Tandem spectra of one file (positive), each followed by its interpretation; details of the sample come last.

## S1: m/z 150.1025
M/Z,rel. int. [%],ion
59.0694,4,
67.0296,4,C3H3N2+ (loss of C5H9N)
68.0498,6,C4H6N+ (loss of C4H6N2)
109.0759,34,C6H9N2+ (loss of C2H3N)
110.0840,31,
128.8605,4,
133.0758,8,C8H9N2+ (loss of NH3)
150.1022,100,precursor
Result: The ion is C8H12N3+. Eluted at 314 s.

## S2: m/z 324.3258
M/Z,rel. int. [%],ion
53.9743,6,
55.0548,11,C4H7+
57.0703,7,C4H9+
60.0448,26,C2H6NO+
61.9919,5,
69.0701,35,C5H9+
71.0857,7,C5H11+
78.8727,5,
80.9482,5,
83.0857,26,C6H11+
85.1011,6,C6H13+
97.1012,11,C7H13+
208.8829,8,
231.9005,12,
236.8783,6,
241.8836,9,
259.8957,10,
266.7765,6,
282.3147,29,C19H40N+ (loss of C2H2O)
308.0531,6,
316.8954,8,
322.1311,6,
324.3257,100,precursor
Result: The ion is C21H42NO+. Eluted at 836 s.

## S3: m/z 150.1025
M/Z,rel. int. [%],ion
64.0469,3,
68.0500,7,C4H6N+ (loss of C4H6N2)
109.0759,27,C6H9N2+ (loss of C2H3N)
110.0844,22,
133.0766,17,C8H9N2+ (loss of NH3)
150.1023,100,precursor
Result: The ion is C8H12N3+. Eluted at 815 s.

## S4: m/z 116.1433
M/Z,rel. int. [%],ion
56.0500,11,
67.0836,3,
72.0815,3,C4H10N+ (loss of C3H8)
74.0966,47,C4H12N+ (loss of C3H6)
76.0396,2,
85.0397,5,
92.0416,3,
116.1434,100,precursor
Result: Likely formula C7H17N ([M+H]+, ion C7H18N+). Eluted at 822 s.
Structure candidates for C7H17N [M+H]+, most likely first: 0.08 Heptylamine, CCCCCCCN | 0.05 N-methyl-N-propan-2-ylpropan-2-amine, CC(C)N(C)C(C)C | 0.04 Butylisopropylamine, CCCCNC(C)C | 0.83 other

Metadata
Acquired on: Q Exactive
Run type: blank
Method: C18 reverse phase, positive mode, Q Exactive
Study: ONR Primary - Stool
